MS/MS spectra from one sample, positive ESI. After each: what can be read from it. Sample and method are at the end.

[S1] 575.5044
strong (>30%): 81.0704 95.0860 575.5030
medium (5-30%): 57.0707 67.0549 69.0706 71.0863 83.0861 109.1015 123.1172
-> Likely formula C37H68O5 ([M+H-H2O]+, ion C37H67O4+). Likely class: Glycerolipids. Estimated probability 0.90. Eluted at 6.7 min.
Peak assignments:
  57.0707: C4H9+
  67.0549: C5H7+
  69.0706: C5H9+
  71.0863: C5H11+
  81.0704: C6H9+
  83.0861: C6H11+
  95.0860: C7H11+
  109.1015: C8H13+
  123.1172: C9H15+
  575.5030: C37H67O4+ precursor

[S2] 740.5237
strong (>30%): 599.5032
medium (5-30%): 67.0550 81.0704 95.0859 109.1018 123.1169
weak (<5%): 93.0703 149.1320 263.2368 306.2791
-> [M+H]+ of PE 36:4, C41H74NO8P (rule-based lipid annotation). Eluted at 6.7 min.
Peak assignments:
  67.0550: C5H7+
  81.0704: C6H9+
  93.0703: C7H9+
  95.0859: C7H11+
  109.1018: C8H13+
  123.1169: C9H15+
  149.1320: C11H17+
  263.2368: C18H31O+
  306.2791: C20H36NO+
  599.5032: C39H67O4+ loss of C2H8NO4P

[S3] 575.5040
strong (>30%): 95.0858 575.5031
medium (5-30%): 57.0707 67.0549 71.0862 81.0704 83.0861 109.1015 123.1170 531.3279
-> Likely formula C37H68O5 ([M+H-H2O]+, ion C37H67O4+). Likely class: Glycerolipids. Estimated probability 0.91. Eluted at 6.7 min.
Peak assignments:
  57.0707: C4H9+
  67.0549: C5H7+
  71.0862: C5H11+
  81.0704: C6H9+
  83.0861: C6H11+
  95.0858: C7H11+
  109.1015: C8H13+
  123.1170: C9H15+
  575.5031: C37H67O4+ precursor

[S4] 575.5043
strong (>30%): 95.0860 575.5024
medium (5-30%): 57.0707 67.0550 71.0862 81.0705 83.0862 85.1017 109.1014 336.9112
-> Likely formula C37H68O5 ([M+H-H2O]+, ion C37H67O4+). Likely class: Glycerolipids. Estimated probability 0.91. Eluted at 6.8 min.
Peak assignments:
  57.0707: C4H9+
  67.0550: C5H7+
  71.0862: C5H11+
  81.0705: C6H9+
  83.0862: C6H11+
  85.1017: C6H13+
  95.0860: C7H11+
  109.1014: C8H13+
  575.5024: C37H67O4+ precursor

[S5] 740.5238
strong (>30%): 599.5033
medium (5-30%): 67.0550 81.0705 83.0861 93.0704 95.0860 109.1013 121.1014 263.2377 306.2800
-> Level 3: PE 36:4 | C41H74NO8P | [M+H]+. Eluted at 6.8 min.
Peak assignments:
  67.0550: C5H7+
  81.0705: C6H9+
  83.0861: C6H11+
  93.0704: C7H9+
  95.0860: C7H11+
  109.1013: C8H13+
  121.1014: C9H13+
  263.2377: C18H31O+
  306.2800: C20H36NO+
  599.5033: C39H67O4+ loss of C2H8NO4P

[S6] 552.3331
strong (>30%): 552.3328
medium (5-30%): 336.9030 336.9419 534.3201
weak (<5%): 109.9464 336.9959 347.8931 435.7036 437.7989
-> No confident match or formula. Eluted at 6.8 min.

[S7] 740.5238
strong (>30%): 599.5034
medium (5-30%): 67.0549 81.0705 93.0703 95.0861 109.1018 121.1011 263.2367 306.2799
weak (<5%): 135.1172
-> Lipid: PE 36:4 (C41H74NO8P, [M+H]+). Eluted at 6.8 min.
Peak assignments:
  67.0549: C5H7+
  81.0705: C6H9+
  93.0703: C7H9+
  95.0861: C7H11+
  109.1018: C8H13+
  121.1011: C9H13+
  135.1172: C10H15+
  263.2367: C18H31O+
  306.2799: C20H36NO+
  599.5034: C39H67O4+ loss of C2H8NO4P

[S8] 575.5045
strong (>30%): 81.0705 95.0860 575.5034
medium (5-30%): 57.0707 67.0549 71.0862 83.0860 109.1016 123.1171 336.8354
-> Likely formula C37H68O5 ([M+H-H2O]+, ion C37H67O4+). Likely class: Glycerolipids. Estimated probability 0.92. Eluted at 6.8 min.
Peak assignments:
  57.0707: C4H9+
  67.0549: C5H7+
  71.0862: C5H11+
  81.0705: C6H9+
  83.0860: C6H11+
  95.0860: C7H11+
  109.1016: C8H13+
  123.1171: C9H15+
  575.5034: C37H67O4+ precursor

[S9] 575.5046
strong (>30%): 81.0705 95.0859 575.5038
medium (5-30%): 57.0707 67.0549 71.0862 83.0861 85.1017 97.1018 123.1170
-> Likely formula C37H68O5 ([M+H-H2O]+, ion C37H67O4+). Likely class: Glycerolipids. Estimated probability 0.93. Eluted at 6.8 min.
Peak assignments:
  57.0707: C4H9+
  67.0549: C5H7+
  71.0862: C5H11+
  81.0705: C6H9+
  83.0861: C6H11+
  85.1017: C6H13+
  95.0859: C7H11+
  97.1018: C7H13+
  123.1170: C9H15+
  575.5038: C37H67O4+ precursor

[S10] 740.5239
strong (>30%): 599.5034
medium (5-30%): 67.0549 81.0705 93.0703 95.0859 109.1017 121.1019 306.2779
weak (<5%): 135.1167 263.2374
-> Fragments are those of a phosphatidylethanolamine. Mass fits PE 36:4, C41H74NO8P, as [M+H]+. Eluted at 6.8 min.
Peak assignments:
  67.0549: C5H7+
  81.0705: C6H9+
  93.0703: C7H9+
  95.0859: C7H11+
  109.1017: C8H13+
  121.1019: C9H13+
  135.1167: C10H15+
  263.2374: C18H31O+
  306.2779: C20H36NO+
  599.5034: C39H67O4+ loss of C2H8NO4P

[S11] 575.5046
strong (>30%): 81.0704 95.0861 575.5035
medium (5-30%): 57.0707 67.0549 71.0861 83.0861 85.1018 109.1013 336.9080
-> Likely formula C37H68O5 ([M+H-H2O]+, ion C37H67O4+). Likely class: Glycerolipids. Estimated probability 0.92. Eluted at 6.8 min.
Peak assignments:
  57.0707: C4H9+
  67.0549: C5H7+
  71.0861: C5H11+
  81.0704: C6H9+
  83.0861: C6H11+
  85.1018: C6H13+
  95.0861: C7H11+
  109.1013: C8H13+
  575.5035: C37H67O4+ precursor

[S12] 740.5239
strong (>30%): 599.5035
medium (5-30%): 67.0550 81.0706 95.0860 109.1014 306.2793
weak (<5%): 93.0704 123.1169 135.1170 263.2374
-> Lipid: PE 36:4 (C41H74NO8P, [M+H]+). Eluted at 6.8 min.
Peak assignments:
  67.0550: C5H7+
  81.0706: C6H9+
  93.0704: C7H9+
  95.0860: C7H11+
  109.1014: C8H13+
  135.1170: C10H15+
  306.2793: C20H36NO+
  599.5035: C39H67O4+ loss of C2H8NO4P

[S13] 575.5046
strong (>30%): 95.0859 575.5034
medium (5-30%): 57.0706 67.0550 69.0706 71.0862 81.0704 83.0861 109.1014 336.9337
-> Likely formula C37H68O5 ([M+H-H2O]+, ion C37H67O4+). Likely class: Glycerolipids. Estimated probability 0.92. Eluted at 6.8 min.
Peak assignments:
  57.0706: C4H9+
  67.0550: C5H7+
  69.0706: C5H9+
  71.0862: C5H11+
  81.0704: C6H9+
  83.0861: C6H11+
  95.0859: C7H11+
  109.1014: C8H13+
  575.5034: C37H67O4+ precursor

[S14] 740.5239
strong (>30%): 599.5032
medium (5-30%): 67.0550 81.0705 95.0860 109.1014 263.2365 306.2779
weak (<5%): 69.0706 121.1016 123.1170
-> PE 36:4, C41H74NO8P, [M+H]+; phosphatidylethanolamine by its class-specific fragments. Only the total of carbons and double bonds is known. Eluted at 6.8 min.
Peak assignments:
  67.0550: C5H7+
  69.0706: C5H9+
  81.0705: C6H9+
  95.0860: C7H11+
  109.1014: C8H13+
  121.1016: C9H13+
  123.1170: C9H15+
  263.2365: C18H31O+
  306.2779: C20H36NO+
  599.5032: C39H67O4+ loss of C2H8NO4P

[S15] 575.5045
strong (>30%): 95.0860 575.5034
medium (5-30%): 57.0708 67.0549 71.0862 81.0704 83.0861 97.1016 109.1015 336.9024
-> Likely formula C37H68O5 ([M+H-H2O]+, ion C37H67O4+). Likely class: Glycerolipids. Estimated probability 0.91. Eluted at 6.8 min.
Peak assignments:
  57.0708: C4H9+
  67.0549: C5H7+
  71.0862: C5H11+
  81.0704: C6H9+
  83.0861: C6H11+
  95.0860: C7H11+
  97.1016: C7H13+
  109.1015: C8H13+
  575.5034: C37H67O4+ precursor

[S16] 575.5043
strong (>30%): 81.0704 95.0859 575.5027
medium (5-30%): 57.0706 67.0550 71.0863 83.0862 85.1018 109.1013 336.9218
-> Likely formula C37H68O5 ([M+H-H2O]+, ion C37H67O4+). Likely class: Glycerolipids. Estimated probability 0.92. Eluted at 6.8 min.
Peak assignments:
  57.0706: C4H9+
  67.0550: C5H7+
  71.0863: C5H11+
  81.0704: C6H9+
  83.0862: C6H11+
  85.1018: C6H13+
  95.0859: C7H11+
  109.1013: C8H13+
  575.5027: C37H67O4+ precursor

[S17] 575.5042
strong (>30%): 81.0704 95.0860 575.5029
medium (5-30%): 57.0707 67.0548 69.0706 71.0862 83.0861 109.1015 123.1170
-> Likely formula C37H68O5 ([M+H-H2O]+, ion C37H67O4+). Likely class: Glycerolipids. Estimated probability 0.92. Eluted at 6.9 min.
Peak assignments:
  57.0707: C4H9+
  67.0548: C5H7+
  69.0706: C5H9+
  71.0862: C5H11+
  81.0704: C6H9+
  83.0861: C6H11+
  95.0860: C7H11+
  109.1015: C8H13+
  123.1170: C9H15+
  575.5029: C37H67O4+ precursor

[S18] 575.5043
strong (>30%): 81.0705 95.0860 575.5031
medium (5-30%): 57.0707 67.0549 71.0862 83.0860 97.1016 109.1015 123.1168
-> Likely formula C37H68O5 ([M+H-H2O]+, ion C37H67O4+). Likely class: Glycerolipids. Estimated probability 0.92. Eluted at 6.9 min.
Peak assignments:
  57.0707: C4H9+
  67.0549: C5H7+
  71.0862: C5H11+
  81.0705: C6H9+
  83.0860: C6H11+
  95.0860: C7H11+
  97.1016: C7H13+
  109.1015: C8H13+
  123.1168: C9H15+
  575.5031: C37H67O4+ precursor

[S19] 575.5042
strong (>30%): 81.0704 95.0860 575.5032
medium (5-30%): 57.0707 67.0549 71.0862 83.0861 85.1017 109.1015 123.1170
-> Likely formula C37H68O5 ([M+H-H2O]+, ion C37H67O4+). Likely class: Glycerolipids. Estimated probability 0.93. Eluted at 6.9 min.
Peak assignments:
  57.0707: C4H9+
  67.0549: C5H7+
  71.0862: C5H11+
  81.0704: C6H9+
  83.0861: C6H11+
  85.1017: C6H13+
  95.0860: C7H11+
  109.1015: C8H13+
  123.1170: C9H15+
  575.5032: C37H67O4+ precursor

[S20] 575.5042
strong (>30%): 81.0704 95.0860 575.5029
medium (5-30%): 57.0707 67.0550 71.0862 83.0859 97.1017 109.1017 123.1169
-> Likely formula C37H68O5 ([M+H-H2O]+, ion C37H67O4+). Likely class: Glycerolipids. Estimated probability 0.92. Eluted at 6.9 min.
Peak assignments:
  57.0707: C4H9+
  67.0550: C5H7+
  71.0862: C5H11+
  81.0704: C6H9+
  83.0859: C6H11+
  95.0860: C7H11+
  97.1017: C7H13+
  109.1017: C8H13+
  123.1169: C9H15+
  575.5029: C37H67O4+ precursor

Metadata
Species: Glycine max
Instrument: Orbitrap Fusion
Setting: botanical garden, adult live plants
Dataset: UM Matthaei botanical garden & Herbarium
